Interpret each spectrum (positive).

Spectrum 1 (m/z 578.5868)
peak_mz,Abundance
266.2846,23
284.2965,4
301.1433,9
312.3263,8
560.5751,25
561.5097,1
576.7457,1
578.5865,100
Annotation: Composition C38H76NO2+; not identified further. Retention 486 s.
Possible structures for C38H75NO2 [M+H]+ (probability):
- N-[(E,2S,3R)-3-hydroxyoctadec-4-en-2-yl]icosanamide, CCCCCCCCCCCCCC=CC(O)C(C)NC(=O)CCCCCCCCCCCCCCCCCCC 0.30
- N-[(E,2R)-1-hydroxyoctadec-4-en-2-yl]icosanamide, CCCCCCCCCCCCCC=CCC(CO)NC(=O)CCCCCCCCCCCCCCCCCCC 0.05
- none of these 0.65
Peak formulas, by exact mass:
- 578.5865 C38H76NO2+ precursor
- 560.5751 C38H74NO+ (H2O lost)
- 312.3263 C20H42NO+
- 284.2965 C18H38NO+
- 266.2846 C18H36N+

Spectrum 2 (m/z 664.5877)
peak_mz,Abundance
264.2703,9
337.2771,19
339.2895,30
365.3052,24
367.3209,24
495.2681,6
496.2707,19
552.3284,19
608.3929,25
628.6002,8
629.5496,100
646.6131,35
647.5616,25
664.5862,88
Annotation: DG 38:3, C41H74O5, [M+NH4]+; diacylglycerol by its class-specific fragments. Only the total of carbons and double bonds is known. Retention 489 s.
Peak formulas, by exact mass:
- 664.5862 C41H78NO5+ precursor
- 647.5616 C41H75O5+ (NH3 lost)
- 629.5496 C41H73O4+ (H2O + NH3 lost)
- 367.3209 C23H43O3+
- 365.3052 C23H41O3+
- 339.2895 C21H39O3+
- 337.2771 C24H35N+•

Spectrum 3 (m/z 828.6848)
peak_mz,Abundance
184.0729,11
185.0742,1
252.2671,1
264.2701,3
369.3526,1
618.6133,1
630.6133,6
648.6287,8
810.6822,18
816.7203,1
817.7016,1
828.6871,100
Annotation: HexCer 42:1;O3, C48H93NO9, [M+H]+ (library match). Retention 493 s.
Peak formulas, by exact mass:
- 828.6871 C48H94NO9+ precursor
- 810.6822 C48H92NO8+ (H2O lost)
- 618.6133 C41H80NO2+
- 264.2701 C18H34N+
- 252.2671 C17H34N+
- 184.0729 C9H12O4+•

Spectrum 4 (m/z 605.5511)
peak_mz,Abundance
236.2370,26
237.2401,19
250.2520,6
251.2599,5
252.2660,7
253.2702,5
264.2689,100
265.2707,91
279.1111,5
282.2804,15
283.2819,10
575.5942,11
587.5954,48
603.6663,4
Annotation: Not annotated. Retention 507 s.

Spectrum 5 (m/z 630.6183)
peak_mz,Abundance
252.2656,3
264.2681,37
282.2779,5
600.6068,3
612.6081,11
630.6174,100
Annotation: Composition C42H80NO2+; not identified further. Class: Sphingolipids. Retention 507 s.
Peak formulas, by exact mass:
- 630.6174 C42H80NO2+ precursor
- 612.6081 C42H78NO+ (H2O lost)
- 600.6068 C41H78NO+ (CH2O lost)
- 282.2779 C18H36NO+
- 264.2681 C18H34N+

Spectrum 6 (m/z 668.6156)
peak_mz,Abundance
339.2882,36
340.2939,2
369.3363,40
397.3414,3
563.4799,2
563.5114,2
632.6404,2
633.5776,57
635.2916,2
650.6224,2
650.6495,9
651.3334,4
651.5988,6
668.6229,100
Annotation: diacylglycerol; DG 18:1_20:0; C41H78O5; [M+NH4]+. Chain lengths come from the fragments; sn-positions and double-bond positions are open. Retention 512 s.
Peak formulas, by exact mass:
- 668.6229 C41H82NO5+ precursor
- 633.5776 C41H77O4+ (H2O + NH3 lost)
- 369.3363 C23H45O3+
- 339.2882 C21H39O3+

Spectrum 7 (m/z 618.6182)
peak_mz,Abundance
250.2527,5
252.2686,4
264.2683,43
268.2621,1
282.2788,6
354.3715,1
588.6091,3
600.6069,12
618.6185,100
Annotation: Composition C41H80NO2+; not identified further. Retention 519 s.
Peak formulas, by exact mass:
- 618.6185 C41H80NO2+ precursor
- 600.6069 C41H78NO+ (H2O lost)
- 588.6091 C40H78NO+ (CH2O lost)
- 282.2788 C18H36NO+
- 264.2683 C18H34N+
- 252.2686 C17H34N+
- 250.2527 C17H32N+

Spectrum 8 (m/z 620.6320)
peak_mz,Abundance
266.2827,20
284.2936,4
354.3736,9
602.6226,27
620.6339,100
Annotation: Composition C41H82NO2+; not identified further. Class: Sphingolipids. Retention 527 s.
Possible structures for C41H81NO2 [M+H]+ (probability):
- CCCCCCCCCCCCCC=CC(O)C(C)NC(=O)CCCCCCCCCCCCCCCCCCCCCC (in silico) 0.21
- none of these 0.79
Peak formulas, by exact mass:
- 620.6339 C41H82NO2+ precursor
- 602.6226 C41H80NO+ (H2O lost)
- 354.3736 C23H48NO+
- 284.2936 C18H38NO+
- 266.2827 C18H36N+

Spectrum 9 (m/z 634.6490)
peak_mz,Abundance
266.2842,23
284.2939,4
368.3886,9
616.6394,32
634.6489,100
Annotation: Composition C42H84NO2+; not identified further. Retention 539 s.
Possible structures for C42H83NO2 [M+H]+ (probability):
- N-[(E,2S,3R)-3-hydroxyoctadec-4-en-2-yl]tetracosanamide, CCCCCCCCCCCCCC=CC(O)C(C)NC(=O)CCCCCCCCCCCCCCCCCCCCCCC 0.30
- none of these 0.70
Peak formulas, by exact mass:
- 634.6489 C42H84NO2+ precursor
- 616.6394 C42H82NO+ (H2O lost)
- 368.3886 C24H50NO+
- 284.2939 C18H38NO+
- 266.2842 C18H36N+

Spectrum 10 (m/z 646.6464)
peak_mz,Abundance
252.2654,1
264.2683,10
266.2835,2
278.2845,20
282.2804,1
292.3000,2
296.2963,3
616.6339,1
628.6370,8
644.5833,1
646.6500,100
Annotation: Composition C43H84NO2+; not identified further. Class: Sphingolipids. Retention 542 s.
Peak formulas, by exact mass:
- 646.6500 C43H84NO2+ precursor
- 628.6370 C43H82NO+ (H2O lost)
- 296.2963 C19H38NO+
- 292.3000 C20H38N+
- 282.2804 C18H36NO+
- 278.2845 C19H36N+
- 266.2835 C18H36N+
- 264.2683 C18H34N+

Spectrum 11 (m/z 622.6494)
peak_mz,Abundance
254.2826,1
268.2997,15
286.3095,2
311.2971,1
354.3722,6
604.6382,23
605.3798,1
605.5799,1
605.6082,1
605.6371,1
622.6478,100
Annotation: C41H84NO2+; most likely C41H83NO2 as [M+H]+. No structure assigned. Class: Fatty Acyls. Retention 547 s.
Possible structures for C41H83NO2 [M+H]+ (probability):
- CCCCCCCCCCCCCCCCCCCCCCC(=O)NC(C)C(O)CCCCCCCCCCCCCCC (in silico) 0.19
- none of these 0.81
Peak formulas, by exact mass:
- 622.6478 C41H84NO2+ precursor
- 604.6382 C41H82NO+ (H2O lost)
- 354.3722 C23H48NO+
- 286.3095 C18H40NO+
- 268.2997 C18H38N+

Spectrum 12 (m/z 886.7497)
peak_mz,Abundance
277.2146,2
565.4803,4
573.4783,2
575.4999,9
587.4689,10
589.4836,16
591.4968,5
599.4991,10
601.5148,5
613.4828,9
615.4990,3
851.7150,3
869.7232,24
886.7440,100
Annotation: Tentative composition C55H100NO7+. Retention 549 s.
Peak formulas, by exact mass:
- 886.7440 C55H100NO7+ precursor
- 869.7232 C55H97O7+ (NH3 lost)
- 851.7150 C55H95O6+ (H2O + NH3 lost)
- 615.4990 C39H67O5+
- 613.4828 C39H65O5+
- 601.5148 C39H69O4+
- 599.4991 C39H67O4+
- 591.4968 C37H67O5+
- 589.4836 C37H65O5+
- 587.4689 C37H63O5+
- 575.4999 C37H67O4+
- 565.4803 C35H65O5+
- 277.2146 C18H29O2+

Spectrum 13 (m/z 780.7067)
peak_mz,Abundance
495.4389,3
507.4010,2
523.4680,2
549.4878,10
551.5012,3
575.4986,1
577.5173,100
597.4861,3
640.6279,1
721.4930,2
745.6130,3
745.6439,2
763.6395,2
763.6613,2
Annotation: Tentative composition C48H94NO6+. Retention 551 s.
Peak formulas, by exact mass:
- 577.5173 C37H69O4+
- 549.4878 C35H65O4+

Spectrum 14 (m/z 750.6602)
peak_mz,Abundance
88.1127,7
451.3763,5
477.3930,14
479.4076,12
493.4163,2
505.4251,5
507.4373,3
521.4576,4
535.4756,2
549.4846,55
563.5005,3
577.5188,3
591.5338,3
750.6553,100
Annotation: Composition C46H88NO6+; not identified further. Class: Glycerolipids. Retention 565 s.
Peak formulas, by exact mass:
- 750.6553 C46H88NO6+ precursor
- 591.5338 C38H71O4+
- 577.5188 C37H69O4+
- 563.5005 C36H67O4+
- 549.4846 C35H65O4+
- 521.4576 C33H61O4+
- 507.4373 C32H59O4+
- 505.4251 C32H57O4+
- 479.4076 C30H55O4+
- 477.3930 C30H53O4+
- 451.3763 C28H51O4+

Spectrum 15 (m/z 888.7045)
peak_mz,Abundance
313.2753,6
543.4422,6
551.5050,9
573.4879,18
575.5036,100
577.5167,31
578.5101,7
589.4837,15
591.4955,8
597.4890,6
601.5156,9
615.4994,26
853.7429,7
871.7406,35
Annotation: Tentative composition C57H94NO6+. Retention 569 s.
Peak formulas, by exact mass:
- 615.4994 C39H67O5+
- 601.5156 C39H69O4+
- 597.4890 C39H65O4+
- 591.4955 C37H67O5+
- 589.4837 C37H65O5+
- 578.5101 C36H68NO4+
- 577.5167 C37H69O4+
- 575.5036 C37H67O4+
- 573.4879 C37H65O4+
- 551.5050 C35H67O4+
- 543.4422 C35H59O4+
- 313.2753 C19H37O3+

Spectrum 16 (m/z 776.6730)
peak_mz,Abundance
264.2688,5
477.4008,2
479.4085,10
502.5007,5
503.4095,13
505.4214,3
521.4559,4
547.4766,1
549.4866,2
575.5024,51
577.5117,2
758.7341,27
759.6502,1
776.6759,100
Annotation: triacylglycerol; TG 45:3; C48H86O6; [M+NH4]+. Retention 573 s.
Peak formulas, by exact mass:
- 776.6759 C48H90NO6+ precursor
- 575.5024 C37H67O4+
- 521.4559 C33H61O4+
- 505.4214 C32H57O4+
- 503.4095 C32H55O4+
- 502.5007 C34H64NO+
- 479.4085 C30H55O4+
- 264.2688 C18H34N+

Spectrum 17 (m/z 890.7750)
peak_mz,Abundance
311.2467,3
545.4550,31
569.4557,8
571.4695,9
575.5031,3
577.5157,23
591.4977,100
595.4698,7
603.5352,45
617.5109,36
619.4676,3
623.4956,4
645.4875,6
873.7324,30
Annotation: C55H104NO7+; most likely C55H100O7 as [M+NH4]+. No structure assigned. Class: Glycerolipids. Retention 574 s.
Peak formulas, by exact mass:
- 617.5109 C39H69O5+
- 603.5352 C39H71O4+
- 591.4977 C37H67O5+
- 577.5157 C37H69O4+
- 545.4550 C35H61O4+

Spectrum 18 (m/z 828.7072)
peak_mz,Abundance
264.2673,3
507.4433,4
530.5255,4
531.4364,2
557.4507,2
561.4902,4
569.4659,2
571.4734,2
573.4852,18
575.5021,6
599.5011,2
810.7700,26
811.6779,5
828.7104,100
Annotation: [M+NH4]+ of TG 49:5, C52H90O6 (rule-based lipid annotation). Only the total of carbons and double bonds is known. Retention 581 s.
Peak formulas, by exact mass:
- 828.7104 C52H94NO6+ precursor
- 811.6779 C52H91O6+ (NH3 lost)
- 599.5011 C39H67O4+
- 575.5021 C37H67O4+
- 573.4852 C37H65O4+
- 571.4734 C37H63O4+
- 561.4902 C36H65O4+
- 531.4364 C34H59O4+
- 530.5255 C36H68NO+
- 264.2673 C18H34N+

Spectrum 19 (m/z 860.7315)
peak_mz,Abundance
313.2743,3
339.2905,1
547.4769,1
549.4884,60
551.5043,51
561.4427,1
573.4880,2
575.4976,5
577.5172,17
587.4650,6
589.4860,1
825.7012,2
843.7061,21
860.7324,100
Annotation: C53H98NO7+; most likely C53H94O7 as [M+NH4]+. No structure assigned. Retention 581 s.
Peak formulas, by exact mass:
- 860.7324 C53H98NO7+ precursor
- 843.7061 C53H95O7+ (NH3 lost)
- 587.4650 C37H63O5+
- 577.5172 C37H69O4+
- 551.5043 C35H67O4+
- 549.4884 C35H65O4+
- 313.2743 C19H37O3+

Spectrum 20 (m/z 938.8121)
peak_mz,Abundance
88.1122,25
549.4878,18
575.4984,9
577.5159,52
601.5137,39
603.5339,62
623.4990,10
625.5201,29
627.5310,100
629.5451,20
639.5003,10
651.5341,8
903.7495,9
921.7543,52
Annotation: Composition C60H108NO6+; not identified further. Class: Glycerolipids. Retention 590 s.
Peak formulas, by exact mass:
- 651.5341 C43H71O4+
- 639.5003 C41H67O5+
- 629.5451 C41H73O4+
- 627.5310 C41H71O4+
- 625.5201 C41H69O4+
- 623.4990 C41H67O4+
- 603.5339 C39H71O4+
- 577.5159 C37H69O4+
- 549.4878 C35H65O4+

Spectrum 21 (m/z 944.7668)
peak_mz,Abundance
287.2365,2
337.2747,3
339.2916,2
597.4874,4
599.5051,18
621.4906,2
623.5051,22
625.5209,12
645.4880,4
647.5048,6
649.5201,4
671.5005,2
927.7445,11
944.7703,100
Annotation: Composition C61H102NO6+; not identified further. Class: Glycerolipids. Retention 595 s.
Peak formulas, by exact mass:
- 944.7703 C61H102NO6+ precursor
- 927.7445 C61H99O6+ (NH3 lost)
- 671.5005 C45H67O4+
- 649.5201 C43H69O4+
- 647.5048 C43H67O4+
- 645.4880 C43H65O4+
- 623.5051 C41H67O4+
- 621.4906 C41H65O4+
- 599.5051 C39H67O4+
- 597.4874 C39H65O4+
- 339.2916 C24H37N+•
- 337.2747 C21H37O3+
- 287.2365 C20H31O+

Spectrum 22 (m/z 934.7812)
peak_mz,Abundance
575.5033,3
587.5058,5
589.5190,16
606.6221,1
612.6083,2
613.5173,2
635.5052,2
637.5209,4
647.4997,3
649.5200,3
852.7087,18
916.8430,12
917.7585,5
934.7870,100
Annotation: Composition C60H104NO6+; not identified further. Retention 607 s.
Peak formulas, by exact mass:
- 934.7870 C60H104NO6+ precursor
- 917.7585 C60H101O6+ (NH3 lost)
- 852.7087 C54H94NO6+ (C6H10 lost)
- 649.5200 C43H69O4+
- 647.4997 C43H67O4+
- 637.5209 C42H69O4+
- 635.5052 C42H67O4+
- 613.5173 C40H69O4+
- 612.6083 C42H78NO+
- 606.6221 C40H80NO2+
- 589.5190 C38H69O4+
- 575.5033 C37H67O4+

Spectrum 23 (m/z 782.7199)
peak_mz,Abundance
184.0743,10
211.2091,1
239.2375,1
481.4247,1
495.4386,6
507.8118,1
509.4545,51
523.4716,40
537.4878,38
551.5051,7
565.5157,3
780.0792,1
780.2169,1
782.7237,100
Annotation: Composition C48H96NO6+; not identified further. Class: Glycerolipids. Retention 609 s.
Peak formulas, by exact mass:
- 782.7237 C48H96NO6+ precursor
- 565.5157 C36H69O4+
- 551.5051 C35H67O4+
- 537.4878 C34H65O4+
- 523.4716 C33H63O4+
- 509.4545 C32H61O4+
- 495.4386 C31H59O4+

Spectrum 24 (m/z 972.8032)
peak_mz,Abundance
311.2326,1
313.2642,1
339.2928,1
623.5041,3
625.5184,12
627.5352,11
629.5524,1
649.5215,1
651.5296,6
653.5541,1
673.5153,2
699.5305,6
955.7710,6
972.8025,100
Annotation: [M+NH4]+ of TG 60:10, C63H102O6 (rule-based lipid annotation). Sum composition; the individual chains are not resolved. Retention 610 s.
Peak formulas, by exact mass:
- 972.8025 C63H106NO6+ precursor
- 955.7710 C63H103O6+ (NH3 lost)
- 699.5305 C47H71O4+
- 673.5153 C45H69O4+
- 651.5296 C43H71O4+
- 649.5215 C43H69O4+
- 627.5352 C41H71O4+
- 625.5184 C41H69O4+
- 623.5041 C41H67O4+

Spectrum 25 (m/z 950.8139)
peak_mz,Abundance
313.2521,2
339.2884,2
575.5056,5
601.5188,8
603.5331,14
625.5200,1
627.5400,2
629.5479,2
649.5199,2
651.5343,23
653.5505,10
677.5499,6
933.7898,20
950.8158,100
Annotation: Composition C61H108NO6+; not identified further. Class: Glycerolipids. Retention 620 s.
Peak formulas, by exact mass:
- 950.8158 C61H108NO6+ precursor
- 933.7898 C61H105O6+ (NH3 lost)
- 677.5499 C45H73O4+
- 653.5505 C43H73O4+
- 651.5343 C43H71O4+
- 649.5199 C43H69O4+
- 629.5479 C41H73O4+
- 625.5200 C41H69O4+
- 603.5331 C39H71O4+
- 601.5188 C39H69O4+
- 339.2884 C21H39O3+
- 313.2521 C22H33O+

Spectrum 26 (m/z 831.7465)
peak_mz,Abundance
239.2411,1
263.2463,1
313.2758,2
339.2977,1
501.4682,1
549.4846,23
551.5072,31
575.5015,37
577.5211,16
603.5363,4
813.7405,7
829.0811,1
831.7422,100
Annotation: C53H99O6+; most likely C53H98O6 as [M+H]+. No structure assigned. Class: Glycerolipids. Retention 621 s.
Peak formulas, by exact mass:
- 831.7422 C53H99O6+ precursor
- 603.5363 C39H71O4+
- 577.5211 C37H69O4+
- 575.5015 C37H67O4+
- 549.4846 C35H65O4+

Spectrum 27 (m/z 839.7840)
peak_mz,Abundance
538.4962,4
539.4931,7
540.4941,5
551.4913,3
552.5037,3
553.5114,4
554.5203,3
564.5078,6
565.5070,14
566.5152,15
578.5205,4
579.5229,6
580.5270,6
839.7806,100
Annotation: Unknown. Retention 627 s.

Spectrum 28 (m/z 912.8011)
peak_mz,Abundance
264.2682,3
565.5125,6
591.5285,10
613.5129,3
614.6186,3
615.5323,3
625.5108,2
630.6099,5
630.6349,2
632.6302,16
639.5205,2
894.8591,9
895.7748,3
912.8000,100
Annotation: Composition C58H106NO6+; not identified further. Retention 630 s.
Peak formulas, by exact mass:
- 912.8000 C58H106NO6+ precursor
- 895.7748 C58H103O6+ (NH3 lost)
- 639.5205 C41H69NO4+•
- 632.6302 C42H82NO2+
- 630.6099 C46H78+•
- 615.5323 C40H71O4+
- 614.6186 C42H80NO+
- 264.2682 C18H34N+

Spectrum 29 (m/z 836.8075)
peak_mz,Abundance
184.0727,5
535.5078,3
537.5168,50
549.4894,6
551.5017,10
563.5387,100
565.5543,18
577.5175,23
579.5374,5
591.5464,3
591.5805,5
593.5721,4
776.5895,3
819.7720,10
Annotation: Tentative composition C53H106NO5+. Retention 658 s.
Peak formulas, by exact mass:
- 579.5374 C37H71O4+
- 565.5543 C37H73O3+
- 563.5387 C37H71O3+
- 551.5017 C35H67O4+

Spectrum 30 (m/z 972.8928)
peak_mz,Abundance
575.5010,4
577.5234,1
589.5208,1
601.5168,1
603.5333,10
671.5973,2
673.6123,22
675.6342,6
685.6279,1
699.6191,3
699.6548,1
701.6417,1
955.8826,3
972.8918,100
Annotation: Lipid: TG 59:3 (C62H114O6, [M+NH4]+). Retention 666 s.
Peak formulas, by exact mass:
- 972.8918 C62H118NO6+ precursor
- 701.6417 C46H85O4+
- 699.6191 C45H81NO4+•
- 673.6123 C44H81O4+
- 671.5973 C44H79O4+
- 603.5333 C39H71O4+
- 601.5168 C39H69O4+
- 589.5208 C38H69O4+
- 575.5010 C37H67O4+

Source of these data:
Organism listed for the study: Homo sapiens
Sample metadata: method: reversed-phase LC-MS QTOF positive mode; neuropathy: Neuropathy; clinical group: Diabetic
Data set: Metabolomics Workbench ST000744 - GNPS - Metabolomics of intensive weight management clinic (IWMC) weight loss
